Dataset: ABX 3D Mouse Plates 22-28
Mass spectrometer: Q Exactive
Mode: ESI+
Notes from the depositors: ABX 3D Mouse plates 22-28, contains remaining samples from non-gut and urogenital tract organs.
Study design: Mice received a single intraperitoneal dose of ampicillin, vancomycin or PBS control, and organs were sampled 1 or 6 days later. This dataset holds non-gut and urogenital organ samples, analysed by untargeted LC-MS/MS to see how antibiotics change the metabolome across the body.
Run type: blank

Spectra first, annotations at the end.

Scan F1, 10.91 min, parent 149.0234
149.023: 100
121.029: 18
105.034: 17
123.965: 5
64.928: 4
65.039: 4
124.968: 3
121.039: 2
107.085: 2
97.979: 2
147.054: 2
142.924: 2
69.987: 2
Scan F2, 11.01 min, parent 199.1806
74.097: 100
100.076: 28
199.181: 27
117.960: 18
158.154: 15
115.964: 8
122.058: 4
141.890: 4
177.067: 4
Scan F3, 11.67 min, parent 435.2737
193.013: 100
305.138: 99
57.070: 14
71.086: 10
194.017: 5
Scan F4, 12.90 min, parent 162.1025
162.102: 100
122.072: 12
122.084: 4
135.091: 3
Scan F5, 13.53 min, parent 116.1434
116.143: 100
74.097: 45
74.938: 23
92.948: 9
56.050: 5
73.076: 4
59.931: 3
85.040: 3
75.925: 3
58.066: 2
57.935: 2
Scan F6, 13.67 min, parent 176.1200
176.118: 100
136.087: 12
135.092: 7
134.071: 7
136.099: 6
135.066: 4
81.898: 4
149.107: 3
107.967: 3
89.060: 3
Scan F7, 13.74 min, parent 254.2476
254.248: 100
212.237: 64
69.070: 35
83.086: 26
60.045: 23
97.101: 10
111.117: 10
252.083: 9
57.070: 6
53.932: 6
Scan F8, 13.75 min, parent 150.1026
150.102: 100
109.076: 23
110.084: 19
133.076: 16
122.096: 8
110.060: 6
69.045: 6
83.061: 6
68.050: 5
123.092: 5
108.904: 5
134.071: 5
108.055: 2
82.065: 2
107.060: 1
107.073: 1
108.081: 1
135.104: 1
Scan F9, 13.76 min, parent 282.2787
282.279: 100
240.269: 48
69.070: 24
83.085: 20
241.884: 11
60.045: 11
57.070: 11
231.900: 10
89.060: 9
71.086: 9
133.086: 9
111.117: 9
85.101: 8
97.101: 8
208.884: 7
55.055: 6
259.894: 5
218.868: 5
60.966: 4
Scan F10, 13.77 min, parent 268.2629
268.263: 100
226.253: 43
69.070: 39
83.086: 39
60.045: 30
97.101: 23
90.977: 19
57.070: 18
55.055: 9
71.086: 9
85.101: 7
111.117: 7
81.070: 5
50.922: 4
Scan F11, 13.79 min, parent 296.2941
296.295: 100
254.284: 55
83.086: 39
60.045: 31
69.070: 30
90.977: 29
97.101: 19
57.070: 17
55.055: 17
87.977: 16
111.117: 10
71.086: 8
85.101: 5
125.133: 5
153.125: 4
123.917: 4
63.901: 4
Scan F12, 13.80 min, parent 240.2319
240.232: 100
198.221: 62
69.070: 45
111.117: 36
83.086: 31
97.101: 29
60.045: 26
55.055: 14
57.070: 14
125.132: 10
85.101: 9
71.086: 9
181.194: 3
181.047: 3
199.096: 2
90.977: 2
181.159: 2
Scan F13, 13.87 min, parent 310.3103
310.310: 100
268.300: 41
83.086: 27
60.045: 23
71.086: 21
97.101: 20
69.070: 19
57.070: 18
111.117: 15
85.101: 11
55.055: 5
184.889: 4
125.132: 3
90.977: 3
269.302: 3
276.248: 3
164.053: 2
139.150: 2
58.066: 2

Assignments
F1 (149.0234): Ion formula C8H5O3+; adduct and structure open.
Assigned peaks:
- 149.023 precursor
- 121.029 C7H5O2+ loss of CO
- 105.034 C7H5O+ loss of CO2
- 65.039 C5H5+ loss of C3O3
F2 (199.1806): Likely formula C11H22N2O ([M+H]+, ion C11H23N2O+). Class: Organic carbonic acids and derivatives.
Chance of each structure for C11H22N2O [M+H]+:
- 3-cyclohexyl-1,1-diethylurea, CCN(CC)C(=O)NC1CCCCC1 0.18
- none of these 0.82
Assigned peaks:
- 199.181 precursor
- 158.154 C9H20NO+ loss of C2H3N
- 100.076 C5H10NO+ loss of C6H13N
- 74.097 C4H12N+ loss of C7H11NO
F3 (435.2737): Likely formula C25H38O6 ([M+H]+, ion C25H39O6+). Class: Benzene and substituted derivatives. Confidence 0.98.
Chance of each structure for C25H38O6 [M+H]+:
- 2,5-bis(2-ethylhexoxycarbonyl)benzoic acid, CCCCC(CC)COC(=O)c1ccc(C(=O)OCC(CC)CCCC)c(C(=O)O)c1 0.10
- 2,4-Di-(2-ethylhexyl) trimellitate, CCCCC(CC)COC(=O)c1ccc(C(=O)O)c(C(=O)OCC(CC)CCCC)c1 0.06
- 3,4-bis(2-ethylhexoxycarbonyl)benzoic acid, CCCCC(CC)COC(=O)c1ccc(C(=O)O)cc1C(=O)OCC(CC)CCCC 0.06
- 2,5-bis(octoxycarbonyl)benzoic acid, CCCCCCCCOC(=O)c1ccc(C(=O)OCCCCCCCC)c(C(=O)O)c1 0.04
- none of these 0.74
Assigned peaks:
- 305.138 C17H21O5+ loss of C8H18O
- 193.013 C9H5O5+
- 71.086 C5H11+
- 57.070 C4H9+
F4 (162.1025): Likely formula C9H11N3 ([M+H]+, ion C9H12N3+). Confidence 0.95.
Assigned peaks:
- 162.102 precursor
- 135.091 C8H11N2+ loss of HCN
- 122.084 C7H10N2+•
- 122.072 C6H8N3+ loss of C3H4
F5 (116.1434): Likely formula C7H17N ([M+H]+, ion C7H18N+). Confidence 0.91.
Chance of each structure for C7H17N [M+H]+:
- N-methyl-N-propan-2-ylpropan-2-amine, CC(C)N(C)C(C)C 0.08
- Butylisopropylamine, CCCCNC(C)C 0.03
- none of these 0.89
Assigned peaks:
- 116.143 precursor
- 74.097 C4H12N+ loss of C3H6
- 58.066 C3H8N+ loss of C4H10
F6 (176.1200): Ion formula C10H14N3+; adduct and structure open.
Assigned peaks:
- 176.118 precursor
- 149.107 C9H13N2+ loss of HCN
- 136.099 C8H12N2+•
- 136.087 C7H10N3+ loss of C3H4
- 135.092 C8H11N2+ loss of C2H3N
- 134.071 C7H8N3+ loss of C3H6
F7 (254.2476): Likely formula C16H31NO ([M+H]+, ion C16H32NO+). Confidence 0.79.
Assigned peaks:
- 254.248 precursor
- 212.237 C14H30N+ loss of C2H2O
- 111.117 C8H15+ loss of C8H17NO
- 97.101 C7H13+ loss of C9H19NO
- 83.086 C6H11+ loss of C10H21NO
- 69.070 C5H9+ loss of C11H23NO
- 60.045 C2H6NO+ loss of C14H26
- 57.070 C4H9+ loss of C12H23NO
F8 (150.1026): Ion formula C8H12N3+; adduct and structure open.
Assigned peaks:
- 150.102 precursor
- 134.071 C7H8N3+ loss of CH4
- 133.076 C8H9N2+ loss of NH3
- 123.092 C7H11N2+ loss of HCN
- 109.076 C6H9N2+ loss of C2H3N
- 108.055 C5H6N3+ loss of C3H6
- 107.060 C6H7N2+ loss of C2H5N
- 83.061 C4H7N2+ loss of C4H5N
- 82.065 C5H8N+ loss of C3H4N2
- 69.045 C3H5N2+ loss of C5H7N
- 68.050 C4H6N+ loss of C4H6N2
F9 (282.2787): Ion formula C18H36NO+; adduct and structure open. Confidence 1.00.
Chance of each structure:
- CCCCCCC=CCCCCCCCCNC(C)=O as [M+H]+ (in silico) 0.09
- N-[(2S,3R)-3-hydroxyhexadecan-2-yl]acetamide, CCCCCCCCCCCCCC(O)C(C)NC(C)=O as [M+H-H2O]+ 0.03
- none of these 0.88
Assigned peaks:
- 282.279 precursor
- 240.269 C16H34N+ loss of C2H2O
- 111.117 C8H15+ loss of C10H21NO
- 97.101 C7H13+ loss of C11H23NO
- 85.101 C6H13+ loss of C12H23NO
- 83.085 C6H11+ loss of C12H25NO
- 71.086 C5H11+
- 69.070 C5H9+
- 60.045 C2H6NO+
- 57.070 C4H9+
- 55.055 C4H7+
F10 (268.2629): Tentative composition C17H34NO+. Confidence 0.88.
Assigned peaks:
- 268.263 precursor
- 226.253 C15H32N+ loss of C2H2O
- 111.117 C8H15+ loss of C9H19NO
- 97.101 C7H13+ loss of C10H21NO
- 85.101 C6H13+ loss of C11H21NO
- 83.086 C6H11+ loss of C11H23NO
- 81.070 C6H9+ loss of C11H25NO
- 71.086 C5H11+ loss of C12H23NO
- 69.070 C5H9+ loss of C12H25NO
- 60.045 C2H6NO+
- 57.070 C4H9+
- 55.055 C4H7+
F11 (296.2941): Ion formula C19H38NO+; adduct and structure open.
Assigned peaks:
- 296.295 precursor
- 254.284 C17H36N+ loss of C2H2O
- 125.133 C9H17+ loss of C10H21NO
- 111.117 C8H15+ loss of C11H23NO
- 97.101 C7H13+ loss of C12H25NO
- 85.101 C6H13+
- 83.086 C6H11+
- 71.086 C5H11+
- 69.070 C5H9+
- 60.045 C2H6NO+
- 57.070 C4H9+
- 55.055 C4H7+
F12 (240.2319): Ion formula C15H30NO+; adduct and structure open. Confidence 1.00.
Assigned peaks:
- 240.232 precursor
- 198.221 C13H28N+ loss of C2H2O
- 181.194 C13H25+ loss of C2H5NO
- 125.132 C9H17+ loss of C6H13NO
- 111.117 C8H15+ loss of C7H15NO
- 97.101 C7H13+ loss of C8H17NO
- 85.101 C6H13+ loss of C9H17NO
- 83.086 C6H11+ loss of C9H19NO
- 71.086 C5H11+ loss of C10H19NO
- 69.070 C5H9+ loss of C10H21NO
- 60.045 C2H6NO+ loss of C13H24
- 57.070 C4H9+ loss of C11H21NO
- 55.055 C4H7+ loss of C11H23NO
F13 (310.3103): Ion formula C20H40NO+; adduct and structure open. Confidence 1.00.
Chance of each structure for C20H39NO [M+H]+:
- N-[(Z)-octadec-9-enyl]acetamide, CCCCCCCCC=CCCCCCCCCNC(C)=O 0.30
- none of these 0.70
Assigned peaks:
- 310.310 precursor
- 268.300 C18H38N+ loss of C2H2O
- 125.132 C9H17+ loss of C11H23NO
- 111.117 C8H15+ loss of C12H25NO
- 97.101 C7H13+
- 85.101 C6H13+
- 83.086 C6H11+
- 71.086 C5H11+
- 69.070 C5H9+
- 60.045 C2H6NO+
- 58.066 C3H8N+
- 57.070 C4H9+
- 55.055 C4H7+
